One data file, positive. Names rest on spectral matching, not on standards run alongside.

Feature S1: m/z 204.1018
**vs > 50 %** 204.1019 [C12H14NO2+ (precursor)]
**m 4–15 %** 160.0756 [C10H10NO+ loss of C2H4O] 188.0704 [C11H10NO2+ loss of CH4] 189.0785 [C11H11NO2+•]
**w ≤ 4 %** 60.0453 [C2H6NO+] 85.0292 [C4H5O2+] 121.0648 [C8H9O+ loss of C4H5NO] 163.0185 186.1485
Result: Ion formula C12H14NO2+; adduct and structure open. Confidence 1.00. Energy setting: 27.5.

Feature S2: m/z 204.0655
**vs > 50 %** 186.0550 [C11H8NO2+ loss of H2O] 204.0655 [C11H10NO3+ (precursor)]
**s 15–50 %** 156.0446 [C10H6NO+ loss of CH4O2]
**m 4–15 %** 85.0290 [C4H5O2+] 128.0497 [C9H6N+ loss of C2H4O3]
Result: Likely formula C11H9NO3 ([M+H]+, ion C11H10NO3+). Confidence 0.97. Energy setting: 27.5.
Possible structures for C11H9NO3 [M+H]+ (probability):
[1,3]dioxolo[4,5-g]isoquinolin-5-ylmethanol, OCc1nccc2cc3c(cc12)OCO3, p=0.43
none of these, p=0.57

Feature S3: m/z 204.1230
**vs > 50 %** 85.0291 [C4H5O2+]
**s 15–50 %** 204.1230 [C9H18NO4+ (precursor)]
**m 4–15 %** 60.0817 [C3H10N+] 145.0496 [C6H9O4+ loss of C3H9N]
Result: Ion formula C9H18NO4+; adduct and structure open. Class: Carboxylic acids and derivatives. Confidence 1.00. Energy setting: 27.5.

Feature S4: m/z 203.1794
**vs > 50 %** 203.1796 [C15H23+ (precursor)]
**s 15–50 %** 95.0860 [C7H11+] 105.0703 [C8H9+ loss of C7H14] 109.1015 [C8H13+ loss of C7H10] 119.0857 [C9H11+ loss of C6H12] 121.1014 [C9H13+ loss of C6H10] 133.1013 [C10H13+ loss of C5H10] 147.1169 [C11H15+ loss of C4H8] 161.1326 [C12H17+ loss of C3H6] 175.0754
**m 4–15 %** 69.0706 [C5H9+] 81.0705 [C6H9+] 91.0549 [C7H7+] 93.0702 [C7H9+] 107.0860 [C8H11+ loss of C7H12] 143.0492 145.0644 145.1012 [C11H13+ loss of C4H10] 160.0521 160.1247 162.0337 180.0449
**w ≤ 4 %** 83.0861 [C6H11+] 115.0544 117.0699 [C9H9+ loss of C6H14] 159.1170 [C12H15+ loss of C3H8] 171.0431 188.0469
Result: Ion formula C15H23+; adduct and structure open. Confidence 1.00. Energy setting: 27.5.

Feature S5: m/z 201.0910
**vs > 50 %** 201.0911 [C13H13O2+ (precursor)]
**s 15–50 %** 143.0856 [C11H11+ loss of C2H2O2] 171.0805 [C12H11O+ loss of CH2O] 173.0599 [C11H9O2+ loss of C2H4]
**m 4–15 %** 115.0545 [C9H7+ loss of C4H6O2] 128.0623 [C10H8+•] 143.0492 [C10H7O+ loss of C3H6O] 145.0648 [C10H9O+ loss of C3H4O] 145.1014 [C11H13+ loss of C2O2] 159.1167 160.0520 [C10H8O2+•] 172.0515 [C11H8O2+•] 186.0678 [C12H10O2+•]
**w ≤ 4 %** 69.0343 [C4H5O+] 95.0862 117.0701 [C9H9+ loss of C4H4O2] 159.0444 [C10H7O2+ loss of C3H6]
Result: Ion formula C13H13O2+; adduct and structure open. Confidence 0.97. Energy setting: 27.5.

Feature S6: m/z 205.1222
**vs > 50 %** 145.1012 [C11H13+ loss of C2H4O2] 147.0805 [C10H11O+ loss of C3H6O] 163.1116 [C11H15O+ loss of C2H2O]
**s 15–50 %** 105.0703 [C8H9+] 119.0858 [C9H11+ loss of C4H6O2] 121.1014 [C9H13+ loss of C4H4O2] 187.1117 [C13H15O+ loss of H2O] 205.1222 [C13H17O2+ (precursor)]
**m 4–15 %** 67.0550 [C5H7+] 71.0499 [C4H7O+] 79.0550 [C6H7+] 81.0706 [C6H9+] 91.0547 [C7H7+] 93.0704 [C7H9+] 95.0496 [C6H7O+] 107.0496 [C7H7O+ loss of C6H10O] 107.0860 [C8H11+ loss of C5H6O2] 109.0652 [C7H9O+ loss of C6H8O] 117.0702 [C9H9+ loss of C4H8O2] 121.0651 [C8H9O+ loss of C5H8O] 129.0698 [C10H9+ loss of C3H8O2] 130.0776 131.0855 [C10H11+ loss of C3H6O2] 135.1170 [C10H15+ loss of C3H2O2] 143.0857 [C11H11+ loss of C2H6O2] 159.1167 [C12H15+ loss of CH2O2] 177.1272 [C12H17O+ loss of CO] 187.1472
Result: Ion formula C13H17O2+; adduct and structure open. Confidence 1.00. Energy setting: 27.5.

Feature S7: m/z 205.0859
**vs > 50 %** 190.0625 [C11H10O3+•] 205.0860 [C12H13O3+ (precursor)]
**s 15–50 %** 130.0414 [C9H6O+•] 147.0441 [C9H7O2+ loss of C3H6O] 160.0519 [C10H8O2+•] 175.0390 [C10H7O3+ loss of C2H6]
**m 4–15 %** 102.0469 132.0572 [C9H8O+•] 161.0603 [C10H9O2+ loss of C2H4O] 162.0679
Result: Ion formula C12H13O3+; adduct and structure open. Confidence 1.00. Energy setting: 27.5.

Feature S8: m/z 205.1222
**vs > 50 %** 149.0598 [C9H9O2+ loss of C4H8] 205.1224 [C13H17O2+ (precursor)]
**s 15–50 %** 131.0493 [C9H7O+ loss of C4H10O] 145.0649 [C10H9O+ loss of C3H8O] 163.0754 [C10H11O2+ loss of C3H6]
**m 4–15 %** 103.0548 [C8H7+] 117.0703 [C9H9+ loss of C4H8O2] 121.0648 [C8H9O+ loss of C5H8O] 122.0685 123.0441 [C7H7O2+ loss of C6H10] 187.1116 [C13H15O+ loss of H2O]
Result: Ion formula C13H17O2+; adduct and structure open. Confidence 0.99. Energy setting: 27.5.

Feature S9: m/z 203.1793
**vs > 50 %** 147.1168 [C11H15+ loss of C4H8] 203.1795 [C15H23+ (precursor)]
**s 15–50 %** 105.0706 [C8H9+ loss of C7H14] 119.0858 [C9H11+ loss of C6H12] 133.1012 [C10H13+ loss of C5H10] 161.1323 [C12H17+ loss of C3H6]
**m 4–15 %** 69.0708 [C5H9+] 81.0705 [C6H9+] 93.0703 [C7H9+] 95.0861 [C7H11+] 107.0858 [C8H11+ loss of C7H12] 109.1014 [C8H13+ loss of C7H10] 121.1014 [C9H13+ loss of C6H10] 162.0348 175.1485 [C13H19+ loss of C2H4] 180.0448
**w ≤ 4 %** 55.0550 [C4H7+] 67.0548 [C5H7+] 72.0278 83.0861 [C6H11+] 91.0547 [C7H7+] 135.1171 [C10H15+ loss of C5H8] 145.1011 [C11H13+ loss of C4H10] 185.1333
Result: Ion formula C15H23+; adduct and structure open. Confidence 1.00. Energy setting: 27.5.

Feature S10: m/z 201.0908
**vs > 50 %** 201.0910 [C13H13O2+ (precursor)]
**s 15–50 %** 141.0700 [C11H9+ loss of C2H4O2] 169.0648 [C12H9O+ loss of CH4O] 186.0677 [C12H10O2+•]
**m 4–15 %** 158.0725 [C11H10O+•] 170.0727 [C12H10O+•]
**w ≤ 4 %** 118.9675 173.0960 [C12H13O+ loss of CO] 177.9807
Result: Ion formula C13H13O2+; adduct and structure open. Confidence 1.00. Energy setting: 27.5.

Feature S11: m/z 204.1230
**vs > 50 %** 85.0291 [C4H5O2+]
**s 15–50 %** 204.1225 [C9H18NO4+ (precursor)]
**m 4–15 %** 60.0817 [C3H10N+] 144.1021 [C7H14NO2+ loss of C2H4O2] 145.0496 [C6H9O4+ loss of C3H9N]
Result: Ion formula C9H18NO4+; adduct and structure open. Class: Carboxylic acids and derivatives. Confidence 1.00. Energy setting: 27.5.

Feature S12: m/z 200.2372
**vs > 50 %** 200.2374 [C13H30N+ (precursor)]
**s 15–50 %** 57.0709 [C4H9+]
**m 4–15 %** 71.0863 [C5H11+] 85.1019 [C6H13+] 117.9600
**w ≤ 4 %** 76.9336 81.0707 90.8615 95.0861 135.9703 165.1279
Result: Ion formula C13H30N+; adduct and structure open. Confidence 1.00. Energy setting: 27.5.

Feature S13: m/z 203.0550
**vs > 50 %** 99.0445 [C5H7O2+] 117.0548 [C5H9O3+ loss of C3H2O3]
**s 15–50 %** 86.0970
**m 4–15 %** 55.0552 [C4H7+] 81.0341 [C5H5O+] 87.0084 [C3H3O3+] 132.1020
Result: Formula only (level 4): C8H10O6, [M+H]+. Energy setting: 27.5.

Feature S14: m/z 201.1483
**vs > 50 %** 123.1170 [C9H15+ loss of C2H6O3] 147.1168 [C11H15+ loss of 3 H2O] 165.1275 [C11H17O+ loss of 2 H2O]
**s 15–50 %** 69.0707 [C5H9+] 81.0706 [C6H9+] 85.0654 [C5H9O+] 105.0703 [C8H9+ loss of C3H12O3] 107.0860 [C8H11+ loss of C3H10O3] 119.0859 [C9H11+ loss of C2H10O3] 121.1013 [C9H13+ loss of C2H8O3] 127.0755 [C7H11O2+ loss of C4H10O] 173.0597
**m 4–15 %** 55.0552 [C4H7+] 67.0549 [C5H7+] 83.0862 [C6H11+] 93.0704 [C7H9+] 95.0859 [C7H11+] 109.0651 [C7H9O+ loss of C4H12O2] 118.9675 123.0806 [C8H11O+ loss of C3H10O2] 137.1324 [C10H17+ loss of CH2O2 + H2O] 145.0643 158.0359 177.9807 183.1381 [C11H19O2+ loss of H2O] 186.0309
Result: Ion formula C11H21O3+; adduct and structure open. Confidence 1.00. Energy setting: 27.5.

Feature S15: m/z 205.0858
**vs > 50 %** 190.0625 [C11H10O3+•] 205.0860 [C12H13O3+ (precursor)]
**s 15–50 %** 130.0414 [C9H6O+•] 147.0441 [C9H7O2+ loss of C3H6O] 160.0519 [C10H8O2+•] 175.0389 [C10H7O3+ loss of C2H6]
**m 4–15 %** 115.0543 [C9H7+ loss of C3H6O3] 132.0571 [C9H8O+•] 161.0601 [C10H9O2+ loss of C2H4O] 162.0677 177.0546 [C10H9O3+ loss of C2H4] 190.0257
Result: Ion formula C12H13O3+; adduct and structure open. Confidence 1.00. Energy setting: 27.5.

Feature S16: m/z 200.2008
**vs > 50 %** 200.2009 [C12H26NO+ (precursor)]
**s 15–50 %** 88.0763 [C4H10NO+]
**m 4–15 %** 57.0708 [C4H9+] 71.0862 [C5H11+] 76.9336 102.0918 [C5H12NO+ loss of C7H14] 117.9599
**w ≤ 4 %** 61.9051 69.0708 [C5H9+] 74.0608 [C3H8NO+] 81.0705 [C6H9+] 109.8559 116.1069 [C6H14NO+ loss of C6H12]
Result: Likely formula C12H25NO ([M+H]+, ion C12H26NO+). Class: Fatty Acyls. Confidence 0.95. Energy setting: 27.5.
Possible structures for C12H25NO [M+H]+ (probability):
Dodecanamide, CCCCCCCCCCCC(N)=O, p=0.38
N,N-Dimethyldecanamide, CCCCCCCCCC(=O)N(C)C, p=0.06
none of these, p=0.56

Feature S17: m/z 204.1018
**vs > 50 %** 189.0786 [C11H11NO2+•] 204.1021 [C12H14NO2+ (precursor)]
**s 15–50 %** 160.0759 [C10H10NO+ loss of C2H4O] 188.0708 [C11H10NO2+ loss of CH4]
Result: Ion formula C12H14NO2+; adduct and structure open. Confidence 1.00. Energy setting: 27.5.

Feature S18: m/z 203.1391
**vs > 50 %** 86.0972 [C5H12N+]
**m 4–15 %** 157.0761
Result: Likely formula C9H18N2O3 ([M+H]+, ion C9H19N2O3+). Class: Carboxylic acids and derivatives. Confidence 0.98. Energy setting: 27.5.
Possible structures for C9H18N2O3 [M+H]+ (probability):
Ala-Ile, CCC(C)C(NC(=O)C(C)N)C(=O)O, p=0.24
Ala-Leu, CC(C)CC(NC(=O)C(C)N)C(=O)O, p=0.04
none of these, p=0.72

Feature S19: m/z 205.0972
**vs > 50 %** 146.0601 [C9H8NO+ loss of C2H5NO] 188.0706 [C11H10NO2+ loss of NH3]
**s 15–50 %** 118.0655 [C8H8N+ loss of C3H5NO2] 119.9789 144.0809 [C10H10N+ loss of CH3NO2] 163.9684
**m 4–15 %** 78.9528 122.9422 132.0810 [C9H10N+ loss of C2H3NO2] 140.9526 158.9632 159.0916 [C10H11N2+ loss of CH2O2] 170.0601 [C11H8NO+ loss of H2O + NH3] 181.9791
Result: Formula C11H12N2O2, ion [M+H]+. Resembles Tryptophan (NC(Cc1c[nH]c2ccccc12)C(=O)O) but not peak for peak; possibly an isomer. Ambiguous: O=C(O)CNCc1c[nH]c2ccccc12 fits too. (Organoheterocyclic compounds / Indoles and derivatives). Energy setting: 27.5.

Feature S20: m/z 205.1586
**vs > 50 %** 187.1481 [C14H19+ loss of H2O] 205.1589 [C14H21O+ (precursor)]
**s 15–50 %** 79.0551 [C6H7+] 81.0705 [C6H9+] 91.0550 [C7H7+] 93.0705 [C7H9+] 95.0860 [C7H11+] 105.0704 [C8H9+] 107.0860 [C8H11+ loss of C6H10O] 119.0862 [C9H11+ loss of C5H10O] 121.1012 [C9H13+ loss of C5H8O] 131.0859 [C10H11+ loss of C4H10O] 145.1012 [C11H13+ loss of C3H8O] 159.1172 [C12H15+ loss of C2H6O] 161.1324 [C12H17+ loss of C2H4O]
**m 4–15 %** 67.0550 [C5H7+] 97.0654 [C6H9O+] 109.0652 [C7H9O+ loss of C7H12] 109.1016 [C8H13+ loss of C6H8O] 113.9637 117.0701 [C9H9+ loss of C5H12O] 133.1011 [C10H13+ loss of C4H8O] 145.0649 147.1166 [C11H15+ loss of C3H6O] 149.0235 163.9684 177.0737
Result: Ion formula C14H21O+; adduct and structure open. Confidence 1.00. Energy setting: 27.5.

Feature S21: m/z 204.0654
**vs > 50 %** 204.0656 [C11H10NO3+ (precursor)]
**s 15–50 %** 189.0422 [C10H7NO3+•]
**w ≤ 4 %** 172.0390 [C10H6NO2+ loss of CH4O] 176.0706 [C10H10NO2+ loss of CO] 190.0496 [C10H8NO3+ loss of CH2]
Result: Ion formula C11H10NO3+; adduct and structure open. Confidence 0.99. Energy setting: 27.5.

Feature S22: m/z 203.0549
**vs > 50 %** 99.0445 [C5H7O2+] 117.0548 [C5H9O3+ loss of C3H2O3]
**m 4–15 %** 55.0552 [C4H7+] 81.0341 [C5H5O+] 87.0083 [C3H3O3+]
Result: Likely formula C8H10O6 ([M+H]+, ion C8H11O6+). Confidence 0.88. Energy setting: 27.5.

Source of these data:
Source given for the study: Coptis chinensis
Instrument: Q Exactive
Data set: Reference metabolome of Coptis chinensis, several tissues, redundant spectra removed
